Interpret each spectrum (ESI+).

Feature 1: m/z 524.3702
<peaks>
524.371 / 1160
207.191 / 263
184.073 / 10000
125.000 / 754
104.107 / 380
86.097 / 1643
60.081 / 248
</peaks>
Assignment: Lipid: LPC 18:0 (C26H54NO7P, [M+H]+). Retention time: 2.1 min.
Peak formulas, by exact mass: 524.371 C26H55NO7P+ precursor; 184.073 C5H15NO4P+; 125.000 C2H6O4P+; 86.097 C5H12N+

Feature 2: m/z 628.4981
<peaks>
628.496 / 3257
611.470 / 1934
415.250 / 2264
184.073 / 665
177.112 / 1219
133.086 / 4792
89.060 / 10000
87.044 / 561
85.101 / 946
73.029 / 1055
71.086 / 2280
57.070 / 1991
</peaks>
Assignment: Ion C32H70NO10+, likely [M+NH4]+ of C32H66O10; structure open. Estimated probability 0.95. Retention time: 2.1 min.
Structure candidates for C32H66O10 [M+NH4]+, most likely first: CCCCCCCCCCCCCCOCCOCCOCCOCCOCCOCCOCCOCCOCCO (50%); none of these (50%)
Peak formulas, by exact mass: 628.496 C32H70NO10+ precursor; 177.112 C8H17O4+; 133.086 C6H13O3+; 89.060 C4H9O2+; 87.044 C4H7O2+; 85.101 C6H13+; 73.029 C3H5O2+; 71.086 C5H11+; 57.070 C4H9+

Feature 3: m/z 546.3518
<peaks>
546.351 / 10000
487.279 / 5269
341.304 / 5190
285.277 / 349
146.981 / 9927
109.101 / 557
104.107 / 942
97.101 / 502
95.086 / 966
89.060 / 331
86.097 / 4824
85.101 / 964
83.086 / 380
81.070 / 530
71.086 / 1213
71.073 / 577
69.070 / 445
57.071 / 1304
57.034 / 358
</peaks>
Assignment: Composition C26H54NNaO7P+; not identified further. Estimated probability 1.00. Retention time: 2.2 min.
Peak formulas, by exact mass: 546.351 C26H54NNaO7P+ precursor; 487.279 C23H45NaO7P+; 341.304 C21H41O3+; 146.981 C2H5NaO4P+; 109.101 C8H13+; 104.107 C5H14NO+; 97.101 C7H13+; 95.086 C7H11+; 86.097 C5H12N+; 85.101 C6H13+; 81.070 C6H9+; 71.086 C5H11+; 69.070 C5H9+; 57.071 C4H9+

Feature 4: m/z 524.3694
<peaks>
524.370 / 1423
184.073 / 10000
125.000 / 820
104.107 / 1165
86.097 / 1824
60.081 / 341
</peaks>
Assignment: Level 3: LPC 18:0 | C26H54NO7P | [M+H]+. Retention time: 2.3 min.
Peak formulas, by exact mass: 524.370 C26H55NO7P+ precursor; 184.073 C5H15NO4P+; 125.000 C2H6O4P+; 104.107 C5H14NO+; 86.097 C5H12N+

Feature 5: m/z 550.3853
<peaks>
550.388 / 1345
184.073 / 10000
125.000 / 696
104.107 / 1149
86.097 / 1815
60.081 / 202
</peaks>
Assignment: Level 3: LPC 20:1 | C28H56NO7P | [M+H]+. Retention time: 2.3 min.
Peak formulas, by exact mass: 550.388 C28H57NO7P+ precursor; 184.073 C5H15NO4P+; 125.000 C2H6O4P+; 104.107 C5H14NO+; 86.097 C5H12N+

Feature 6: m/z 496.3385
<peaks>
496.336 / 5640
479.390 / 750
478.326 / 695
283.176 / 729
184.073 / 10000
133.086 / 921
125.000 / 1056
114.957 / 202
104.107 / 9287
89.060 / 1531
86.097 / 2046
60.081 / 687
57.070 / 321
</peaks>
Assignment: [M+H]+ of LPC 16:0, C24H50NO7P (rule-based lipid annotation). Retention time: 2.3 min.
Peak formulas, by exact mass: 496.336 C24H51NO7P+ precursor; 184.073 C5H15NO4P+; 125.000 C2H6O4P+; 104.107 C5H14NO+; 86.097 C5H12N+; 60.081 C3H10N+

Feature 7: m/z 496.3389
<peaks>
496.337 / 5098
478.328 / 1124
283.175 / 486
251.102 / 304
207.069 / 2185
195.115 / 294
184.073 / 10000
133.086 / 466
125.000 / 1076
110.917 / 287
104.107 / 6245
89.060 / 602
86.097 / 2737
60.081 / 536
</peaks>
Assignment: Fragments are those of a lysophosphatidylcholine. Mass fits LPC 16:0, C24H50NO7P, as [M+H]+. Retention time: 2.6 min.
Peak formulas, by exact mass: 496.337 C24H51NO7P+ precursor; 478.328 C24H49NO6P+; 184.073 C5H15NO4P+; 125.000 C2H6O4P+; 104.107 C5H14NO+; 86.097 C5H12N+; 60.081 C3H10N+

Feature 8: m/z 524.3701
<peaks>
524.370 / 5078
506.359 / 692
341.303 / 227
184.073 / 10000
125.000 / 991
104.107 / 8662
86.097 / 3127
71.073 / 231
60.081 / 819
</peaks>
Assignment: Lipid: LPC 18:0 (C26H54NO7P, [M+H]+). Retention time: 2.7 min.
Peak formulas, by exact mass: 524.370 C26H55NO7P+ precursor; 506.359 C26H53NO6P+; 184.073 C5H15NO4P+; 125.000 C2H6O4P+; 104.107 C5H14NO+; 86.097 C5H12N+; 60.081 C3H10N+

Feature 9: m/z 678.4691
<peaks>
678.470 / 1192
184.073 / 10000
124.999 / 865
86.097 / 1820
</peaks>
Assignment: Composition C35H69NO9P+; not identified further. Estimated probability 0.98. Retention time: 2.7 min.
Peak formulas, by exact mass: 678.470 C35H69NO9P+ precursor; 184.073 C5H15NO4P+; 124.999 C2H6O4P+; 86.097 C5H12N+

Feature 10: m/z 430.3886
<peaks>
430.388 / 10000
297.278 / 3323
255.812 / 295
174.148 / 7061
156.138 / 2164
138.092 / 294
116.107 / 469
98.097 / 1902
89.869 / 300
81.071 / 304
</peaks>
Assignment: Ion C25H52NO4+, likely [M+H]+ of C25H51NO4; structure open. Class: Fatty Acyls. Estimated probability 0.97. Retention time: 2.7 min.
Structure candidates for C25H51NO4 [M+H]+, most likely first: CCCCCCCCCCCCCCCC(=O)OC(C)CN(CC(C)O)CC(C)O (in silico) (17%); none of these (83%)
Peak formulas, by exact mass: 430.388 C25H52NO4+ precursor; 297.278 C19H37O2+; 174.148 C9H20NO2+; 156.138 C9H18NO+; 138.092 C8H12NO+; 116.107 C6H14NO+; 98.097 C6H12N+; 81.071 C6H9+

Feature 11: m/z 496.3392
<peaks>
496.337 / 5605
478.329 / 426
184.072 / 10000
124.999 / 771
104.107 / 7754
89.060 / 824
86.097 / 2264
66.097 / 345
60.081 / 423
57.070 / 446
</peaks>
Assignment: Fragments are those of a lysophosphatidylcholine. Mass fits LPC 16:0, C24H50NO7P, as [M+H]+. Retention time: 2.8 min.
Peak formulas, by exact mass: 496.337 C24H51NO7P+ precursor; 478.329 C24H49NO6P+; 184.072 C9H12O4+•; 124.999 C2H6O4P+; 104.107 C5H14NO+; 86.097 C5H12N+; 60.081 C3H10N+; 57.070 C4H9+

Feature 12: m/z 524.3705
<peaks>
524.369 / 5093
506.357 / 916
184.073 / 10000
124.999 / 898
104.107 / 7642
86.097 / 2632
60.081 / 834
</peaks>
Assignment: Fragments are those of a lysophosphatidylcholine. Mass fits LPC 18:0, C26H54NO7P, as [M+H]+. Retention time: 2.9 min.
Peak formulas, by exact mass: 524.369 C26H55NO7P+ precursor; 184.073 C5H15NO4P+; 124.999 C2H6O4P+; 104.107 C5H14NO+; 86.097 C5H12N+; 60.081 C3H10N+

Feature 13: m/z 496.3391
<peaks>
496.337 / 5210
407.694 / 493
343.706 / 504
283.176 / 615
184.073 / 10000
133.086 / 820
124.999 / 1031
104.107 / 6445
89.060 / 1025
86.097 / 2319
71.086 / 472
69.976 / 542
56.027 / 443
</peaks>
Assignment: Lipid: LPC 16:0 (C24H50NO7P, [M+H]+). Branching and the place of the chain on the backbone are not determined. Retention time: 3.0 min.
Peak formulas, by exact mass: 496.337 C24H51NO7P+ precursor; 184.073 C5H15NO4P+; 124.999 C2H6O4P+; 104.107 C5H14NO+; 86.097 C5H12N+; 71.086 C5H11+

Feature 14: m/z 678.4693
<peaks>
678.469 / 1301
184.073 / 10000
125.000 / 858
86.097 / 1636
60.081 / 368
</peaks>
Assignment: Composition C35H69NO9P+; not identified further. Class: Glycerophospholipids. Estimated probability 0.98. Retention time: 3.1 min.
Peak formulas, by exact mass: 678.469 C35H69NO9P+ precursor; 184.073 C5H15NO4P+; 125.000 C2H6O4P+; 86.097 C5H12N+

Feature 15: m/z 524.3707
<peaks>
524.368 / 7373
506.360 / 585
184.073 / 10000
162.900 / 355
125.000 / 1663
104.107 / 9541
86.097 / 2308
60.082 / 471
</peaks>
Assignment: [M+H]+ of LPC 18:0, C26H54NO7P (rule-based lipid annotation). Retention time: 3.3 min.
Peak formulas, by exact mass: 524.368 C26H55NO7P+ precursor; 506.360 C26H53NO6P+; 184.073 C5H15NO4P+; 125.000 C2H6O4P+; 104.107 C5H14NO+; 86.097 C5H12N+; 60.082 C3H10N+

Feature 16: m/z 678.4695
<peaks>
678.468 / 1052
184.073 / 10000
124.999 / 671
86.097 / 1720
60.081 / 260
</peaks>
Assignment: Composition C35H69NO9P+; not identified further. Class: Glycerophospholipids. Estimated probability 0.98. Retention time: 3.3 min.
Peak formulas, by exact mass: 678.468 C35H69NO9P+ precursor; 184.073 C5H15NO4P+; 124.999 C2H6O4P+; 86.097 C5H12N+

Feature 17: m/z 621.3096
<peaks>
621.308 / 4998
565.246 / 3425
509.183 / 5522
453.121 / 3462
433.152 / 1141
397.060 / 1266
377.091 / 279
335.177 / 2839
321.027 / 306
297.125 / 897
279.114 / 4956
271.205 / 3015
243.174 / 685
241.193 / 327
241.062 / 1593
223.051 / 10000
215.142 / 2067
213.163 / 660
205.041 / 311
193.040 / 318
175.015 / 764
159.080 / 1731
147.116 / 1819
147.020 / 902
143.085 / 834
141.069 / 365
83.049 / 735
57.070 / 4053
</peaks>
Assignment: Ion C33H51O7P2+, likely [M+H]+ of C33H50O7P2; structure open. Class: Benzene and substituted derivatives. Estimated probability 0.94. Retention time: 3.3 min.
Structure candidates for C33H50O7P2 [M+H]+, most likely first: CC(C)(C)c1ccc(OP2OCC3(CO2)COP(=O)(Oc2ccc(C(C)(C)C)cc2C(C)(C)C)OC3)c(C(C)(C)C)c1 (30%); CC(C)(C)c1ccc(OP2(=O)OCC3(CO2)COP(=O)(c2ccc(C(C)(C)C)cc2C(C)(C)C)OC3)c(C(C)(C)C)c1 (in silico) (4%); none of these (66%)
Peak formulas, by exact mass: 621.308 C33H51O7P2+ precursor; 565.246 C29H43O7P2+; 453.121 C21H27O7P2+; 397.060 C17H19O7P2+; 335.177 C19H28O3P+; 297.125 C15H22O4P+; 271.205 C19H27O+; 243.174 C17H23O+; 241.062 C11H14O4P+; 223.051 C11H12O3P+; 175.015 C6H8O4P+; 159.080 C11H11O+; 147.116 C11H15+; 147.020 C5H8O3P+; 143.085 C11H11+; 83.049 C5H7O+; 57.070 C4H9+

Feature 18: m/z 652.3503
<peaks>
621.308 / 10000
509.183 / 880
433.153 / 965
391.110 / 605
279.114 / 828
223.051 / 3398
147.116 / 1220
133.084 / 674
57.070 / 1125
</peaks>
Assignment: Formula only (level 4): C36H42FN9O2, [M+H]+. Retention time: 3.6 min.
Peak formulas, by exact mass: 621.308 C35H38FN8O2+; 509.183 C27H22FN8O2+; 391.110 C23H12FN6+; 279.114 C17H15N2O2+; 223.051 C13H7N2O2+; 147.116 C11H15+; 57.070 C4H9+

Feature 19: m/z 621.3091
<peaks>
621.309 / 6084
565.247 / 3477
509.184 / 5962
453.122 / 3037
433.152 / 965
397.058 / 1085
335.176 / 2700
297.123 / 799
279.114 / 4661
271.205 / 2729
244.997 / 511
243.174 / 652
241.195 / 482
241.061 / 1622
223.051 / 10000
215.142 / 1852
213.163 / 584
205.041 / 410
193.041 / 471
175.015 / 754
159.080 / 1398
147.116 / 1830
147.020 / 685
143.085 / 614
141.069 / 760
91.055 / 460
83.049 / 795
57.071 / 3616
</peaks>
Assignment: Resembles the [M+H]+ spectrum of Bis (2,4-di-tert-butylphenyl) pentaerythritol diphosphite (CC(C)(C)c1ccc(OP2OCC3(CO2)COP(Oc2ccc(C(C)(C)C)cc2C(C)(C)C)OC3)c(C(C)(C)C)c1, m/z 605.3155); the precursor differs by +O. 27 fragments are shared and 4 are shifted. Likely C33H50O7P2, observed as [M+H]+. The formula is firmer than the structure. Retention time: 3.7 min.
Peak formulas, by exact mass: 621.309 C33H51O7P2+ precursor; 509.184 C25H35O7P2+; 453.122 C21H27O7P2+; 271.205 C19H27O+; 243.174 C17H23O+; 223.051 C11H12O3P+; 215.142 C15H19O+; 213.163 C16H21+; 175.015 C6H8O4P+; 159.080 C11H11O+; 147.116 C11H15+; 147.020 C5H8O3P+; 143.085 C11H11+; 141.069 C11H9+; 91.055 C7H7+; 83.049 C5H7O+; 57.071 C4H9+

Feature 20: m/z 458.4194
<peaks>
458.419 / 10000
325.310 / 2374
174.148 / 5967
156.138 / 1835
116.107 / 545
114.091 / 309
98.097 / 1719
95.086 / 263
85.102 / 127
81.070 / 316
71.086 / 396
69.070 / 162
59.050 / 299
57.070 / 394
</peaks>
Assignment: Ion C27H56NO4+, likely [M+H]+ of C27H55NO4; structure open. Class: Fatty Acyls. Estimated probability 0.91. Retention time: 3.7 min.
Structure candidates for C27H55NO4 [M+H]+, most likely first: CCCCCCCCCCCCCCCCCC(=O)OC(C)CN(CC(C)O)CC(C)O (in silico) (10%); none of these (90%)
Peak formulas, by exact mass: 458.419 C27H56NO4+ precursor; 325.310 C21H41O2+; 174.148 C9H20NO2+; 156.138 C9H18NO+; 116.107 C6H14NO+; 114.091 C6H12NO+; 98.097 C6H12N+; 95.086 C7H11+; 81.070 C6H9+; 71.086 C5H11+; 59.050 C3H7O+; 57.070 C4H9+

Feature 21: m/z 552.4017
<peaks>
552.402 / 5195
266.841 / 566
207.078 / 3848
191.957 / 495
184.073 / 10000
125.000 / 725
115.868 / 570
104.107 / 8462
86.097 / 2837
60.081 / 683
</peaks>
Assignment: lysophosphatidylcholine; LPC 20:0; C28H58NO7P; [M+H]+. Retention time: 3.8 min.
Peak formulas, by exact mass: 552.402 C28H59NO7P+ precursor; 207.078 C8H16O4P+; 184.073 C5H15NO4P+; 125.000 C2H6O4P+; 104.107 C5H14NO+; 86.097 C5H12N+; 60.081 C3H10N+

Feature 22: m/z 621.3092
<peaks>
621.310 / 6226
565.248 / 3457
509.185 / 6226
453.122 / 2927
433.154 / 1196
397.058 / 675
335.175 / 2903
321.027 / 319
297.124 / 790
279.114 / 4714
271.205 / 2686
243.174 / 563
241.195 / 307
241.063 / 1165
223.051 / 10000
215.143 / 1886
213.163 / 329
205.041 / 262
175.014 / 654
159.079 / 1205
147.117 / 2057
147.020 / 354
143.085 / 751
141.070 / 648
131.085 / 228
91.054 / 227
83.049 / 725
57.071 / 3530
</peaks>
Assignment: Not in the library, but it fragments like Bis (2,4-di-tert-butylphenyl) pentaerythritol diphosphite (CC(C)(C)c1ccc(OP2OCC3(CO2)COP(Oc2ccc(C(C)(C)C)cc2C(C)(C)C)OC3)c(C(C)(C)C)c1) offset by +15.9949 = +O. (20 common, 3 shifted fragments) Formula C33H50O7P2, [M+H]+. Treat the relationship as a lead only. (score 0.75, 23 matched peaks). Retention time: 3.9 min.
Peak formulas, by exact mass: 621.310 C33H51O7P2+ precursor; 509.185 C25H35O7P2+; 453.122 C21H27O7P2+; 335.175 C12H33O6P2+; 297.124 C15H22O4P+; 279.114 C15H20O3P+; 271.205 C19H27O+; 243.174 C17H23O+; 241.063 C11H14O4P+; 223.051 C11H12O3P+; 215.143 C15H19O+; 147.117 C11H15+; 147.020 C5H8O3P+; 143.085 C11H11+; 141.070 C11H9+; 131.085 C10H11+; 91.054 C7H7+; 83.049 C5H7O+; 57.071 C4H9+

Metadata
Source: Homo sapiens
Acquired on: Q-Exactive HF
Run details: time: after training; treatment: after mindfulness training
Title: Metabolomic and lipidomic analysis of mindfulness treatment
